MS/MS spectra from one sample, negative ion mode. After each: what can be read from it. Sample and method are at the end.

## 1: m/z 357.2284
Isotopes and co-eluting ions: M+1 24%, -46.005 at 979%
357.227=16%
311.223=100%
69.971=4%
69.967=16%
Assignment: The ion is C19H33O6-. RT 70 s. Energy setting: 21.5.
Fragment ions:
  357.227 = precursor
  311.223 = C18H31O4- loss of CH2O2

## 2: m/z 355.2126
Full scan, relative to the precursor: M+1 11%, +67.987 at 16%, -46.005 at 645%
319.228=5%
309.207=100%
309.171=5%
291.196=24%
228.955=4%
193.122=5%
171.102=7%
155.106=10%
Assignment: The ion is C19H31O6-. RT 74 s. Energy setting: 21.5.
Fragment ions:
  309.207 = C18H29O4- loss of CH2O2
  309.171 = C17H25O5- loss of C2H6O
  291.196 = C18H27O3- loss of CH2O2 + H2O
  193.122 = C12H17O2-
  171.102 = C9H15O3-

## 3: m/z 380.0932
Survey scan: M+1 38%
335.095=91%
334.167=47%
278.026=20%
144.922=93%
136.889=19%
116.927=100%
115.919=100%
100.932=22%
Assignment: No confident match or formula. RT 94 s. Energy setting: 21.5.

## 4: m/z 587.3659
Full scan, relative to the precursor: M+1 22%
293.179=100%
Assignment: The ion is C28H59O8S2-. Another ion of the same compound would help confirm this. RT 97 s. Energy setting: 21.5.
Fragment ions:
  293.179 = C14H29O4S-

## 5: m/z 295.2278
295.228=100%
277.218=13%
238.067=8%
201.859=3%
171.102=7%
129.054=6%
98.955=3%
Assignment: The ion is C18H31O3-. RT 115 s. Energy setting: 21.5.
Fragment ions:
  295.228 = precursor
  277.218 = C18H29O2- loss of H2O
  171.102 = C9H15O3-

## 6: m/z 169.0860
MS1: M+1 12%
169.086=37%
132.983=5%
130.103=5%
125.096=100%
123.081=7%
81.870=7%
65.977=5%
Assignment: No annotation. RT 115 s. Energy setting: 21.5.

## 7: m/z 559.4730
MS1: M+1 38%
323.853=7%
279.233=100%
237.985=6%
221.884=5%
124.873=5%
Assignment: The ion is C36H63O4-. RT 296 s. Energy setting: 21.5.
Fragment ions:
  279.233 = C18H31O2-

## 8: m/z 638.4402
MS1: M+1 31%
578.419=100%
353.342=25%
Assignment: The ion is C32H65NO9P-. RT 565 s. Energy setting: 21.5.
Fragment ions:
  578.419 = C30H61NO7P- loss of C2H4O2
  353.342 = C23H45O2-

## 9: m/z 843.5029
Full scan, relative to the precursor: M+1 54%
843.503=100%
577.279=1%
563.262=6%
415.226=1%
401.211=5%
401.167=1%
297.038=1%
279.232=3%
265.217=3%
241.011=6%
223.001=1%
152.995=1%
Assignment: PI 17:2_18:2, C44H77O13P, [M-H]-; phosphatidylinositol by its class-specific fragments. Double-bond positions are not determined. RT 577 s. Energy setting: 21.5.
Fragment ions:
  843.503 = precursor
  577.279 = C27H46O11P-
  563.262 = C26H44O11P-
  415.226 = C21H36O6P-
  297.038 = C9H14O9P-
  279.232 = C18H31O2-
  265.217 = C17H29O2-
  241.011 = C6H10O8P-
  223.001 = C6H8O7P-

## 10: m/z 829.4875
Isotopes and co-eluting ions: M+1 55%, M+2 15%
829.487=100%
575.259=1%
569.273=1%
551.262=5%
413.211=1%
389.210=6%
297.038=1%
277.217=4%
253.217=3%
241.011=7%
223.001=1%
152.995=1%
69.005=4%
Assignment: phosphatidylinositol; PI 16:1_18:3; C43H75O13P; [M-H]-. Chain lengths come from the fragments; sn-positions and double-bond positions are open. RT 582 s. Energy setting: 21.5.
Fragment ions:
  829.487 = precursor
  569.273 = C25H46O12P-
  551.262 = C25H44O11P-
  413.211 = C28H29O3-
  389.210 = C19H34O6P-
  297.038 = C9H14O9P-
  277.217 = C18H29O2-
  253.217 = C16H29O2-
  241.011 = C6H10O8P-
  223.001 = C6H8O7P-
  152.995 = C3H6O5P-

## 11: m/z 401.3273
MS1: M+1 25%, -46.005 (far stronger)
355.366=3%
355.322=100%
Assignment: The ion is C23H45O5-. RT 582 s. Energy setting: 21.5.
Fragment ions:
  355.322 = C22H43O3- loss of CH2O2

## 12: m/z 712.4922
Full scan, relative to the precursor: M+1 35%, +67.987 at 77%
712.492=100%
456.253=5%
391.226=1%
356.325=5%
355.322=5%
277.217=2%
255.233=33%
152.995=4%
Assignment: [M-H]- of PE 34:3, C39H72NO8P. RT 587 s. Energy setting: 21.5.
Fragment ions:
  712.492 = precursor
  456.253 = C23H39NO6P-
  355.322 = C22H43O3-
  277.217 = C18H29O2-
  255.233 = C16H31O2-

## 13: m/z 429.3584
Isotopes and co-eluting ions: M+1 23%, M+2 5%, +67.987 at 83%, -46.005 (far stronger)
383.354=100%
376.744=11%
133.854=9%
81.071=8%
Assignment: The ion is C25H49O5-. RT 713 s. Energy setting: 21.5.
Fragment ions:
  383.354 = C24H47O3- loss of CH2O2
  81.071 = C6H9-

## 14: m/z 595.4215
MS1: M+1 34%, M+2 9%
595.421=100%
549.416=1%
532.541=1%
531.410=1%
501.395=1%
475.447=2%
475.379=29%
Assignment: Best ion formula, uncertain: C34H59O8-. RT 737 s. Energy setting: 21.5.
Fragment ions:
  595.421 = precursor
  549.416 = C33H57O6- loss of CH2O2
  475.379 = C30H51O4-

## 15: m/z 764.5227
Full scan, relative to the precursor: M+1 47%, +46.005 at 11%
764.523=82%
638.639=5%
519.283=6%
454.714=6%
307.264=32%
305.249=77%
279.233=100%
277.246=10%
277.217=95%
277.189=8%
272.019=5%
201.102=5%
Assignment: The ion is C43H75NO8P-. Likely class: Glycerophospholipids. RT 756 s. Energy setting: 21.5.
Fragment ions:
  764.523 = precursor
  307.264 = C20H35O2-
  305.249 = C20H33O2-
  279.233 = C18H31O2-
  277.217 = C18H29O2-

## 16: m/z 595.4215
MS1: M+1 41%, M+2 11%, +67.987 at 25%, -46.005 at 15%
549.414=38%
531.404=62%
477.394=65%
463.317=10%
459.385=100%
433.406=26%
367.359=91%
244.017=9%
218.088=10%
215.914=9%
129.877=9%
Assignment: The ion is C34H59O8-. RT 757 s. Energy setting: 21.5.
Fragment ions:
  531.404 = C33H55O5- loss of CH2O2 + H2O
  477.394 = C30H53O4-
  459.385 = C30H51O3-

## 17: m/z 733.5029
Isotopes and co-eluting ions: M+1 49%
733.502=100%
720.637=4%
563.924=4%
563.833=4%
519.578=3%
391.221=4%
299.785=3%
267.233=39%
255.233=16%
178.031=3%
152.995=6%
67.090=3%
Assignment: Head-group and chain ions give phosphatidylglycerol (or its isomer BMP): PG 16:0_17:1, C39H75O10P, [M-H]-. RT 780 s. Energy setting: 21.5.
Fragment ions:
  733.502 = precursor
  267.233 = C17H31O2-
  255.233 = C16H31O2-
  152.995 = C3H6O5P-

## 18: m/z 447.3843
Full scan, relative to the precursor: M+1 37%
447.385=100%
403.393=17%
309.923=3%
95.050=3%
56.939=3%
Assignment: The ion is C29H51O3-. RT 854 s. Energy setting: 21.5.
Fragment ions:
  447.385 = precursor
  403.393 = C28H51O- loss of CO2
  95.050 = C6H7O-

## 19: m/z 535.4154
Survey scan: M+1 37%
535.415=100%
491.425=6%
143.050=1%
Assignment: The ion is C36H55O3-. RT 973 s. Energy setting: 21.5.
Fragment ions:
  535.415 = precursor
  491.425 = C35H55O- loss of CO2
  143.050 = C10H7O-

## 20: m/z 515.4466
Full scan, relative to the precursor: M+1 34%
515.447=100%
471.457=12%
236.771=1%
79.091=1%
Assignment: The ion is C34H59O3-. RT 1048 s. Energy setting: 21.5.
Fragment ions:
  515.447 = precursor
  471.457 = C33H59O- loss of CO2

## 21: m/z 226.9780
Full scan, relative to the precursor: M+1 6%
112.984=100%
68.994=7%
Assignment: Unassigned. RT 1083 s. Energy setting: 21.5.

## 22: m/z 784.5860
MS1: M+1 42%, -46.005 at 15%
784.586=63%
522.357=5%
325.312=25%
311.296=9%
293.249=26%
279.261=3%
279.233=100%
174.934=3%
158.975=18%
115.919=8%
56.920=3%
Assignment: The ion is C44H83NO8P-. Likely class: Glycerophospholipids. RT 1122 s. Energy setting: 21.5.
Fragment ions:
  784.586 = precursor
  522.357 = C26H53NO7P-
  325.312 = C21H41O2-
  293.249 = C19H33O2-
  279.233 = C18H31O2-

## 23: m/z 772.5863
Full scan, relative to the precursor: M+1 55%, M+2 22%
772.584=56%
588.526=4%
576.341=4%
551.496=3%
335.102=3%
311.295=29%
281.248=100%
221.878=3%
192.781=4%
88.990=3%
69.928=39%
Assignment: Ion C43H83NO8P-, likely [M-H]- of C43H84NO8P; structure open. RT 1174 s. Energy setting: 21.5.
Fragment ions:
  772.584 = precursor
  311.295 = C20H39O2-
  281.248 = C18H33O2-

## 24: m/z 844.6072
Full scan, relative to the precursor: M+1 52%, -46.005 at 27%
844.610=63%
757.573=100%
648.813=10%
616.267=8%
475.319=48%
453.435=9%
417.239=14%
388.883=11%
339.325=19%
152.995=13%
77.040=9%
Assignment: The ion is C46H87NO10P-. RT 1206 s. Energy setting: 21.5.
Fragment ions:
  844.610 = precursor
  757.573 = C43H82O8P- loss of C3H5NO2
  475.319 = C25H48O6P-
  152.995 = C3H6O5P-
  77.040 = C6H5-

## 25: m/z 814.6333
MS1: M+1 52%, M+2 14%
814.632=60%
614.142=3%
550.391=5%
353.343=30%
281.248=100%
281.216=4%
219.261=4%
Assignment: [M-H]- of PE 18:1_23:0, C46H90NO8P (rule-based lipid annotation). Chain lengths come from the fragments; sn-positions and double-bond positions are open. RT 1373 s. Energy setting: 21.5.
Fragment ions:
  814.632 = precursor
  353.343 = C23H45O2-
  281.248 = C18H33O2-

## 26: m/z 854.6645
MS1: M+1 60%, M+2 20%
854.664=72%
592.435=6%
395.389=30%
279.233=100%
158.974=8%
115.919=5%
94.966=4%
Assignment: Ion C49H93NO8P-, likely [M-H]- of C49H94NO8P; structure open. RT 1469 s. Energy setting: 21.5.
Fragment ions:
  854.664 = precursor
  592.435 = C31H63NO7P-
  395.389 = C26H51O2-
  279.233 = C18H31O2-

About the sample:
Organism: Solanum lycopersicum
Instrument: Thermo Q Exactive Plus Orbitrap
Sample metadata: method: C30 reversed phase, negative mode; treatment: hypoxia (48 h waterlogging); material: roots; strain: Moneymaker; extract: isopropanol/chloroform/methanol lipid extraction; chromatography: Reversed phase; Thermo Accucore C30 (150 x 2.1mm,2.6um)
Data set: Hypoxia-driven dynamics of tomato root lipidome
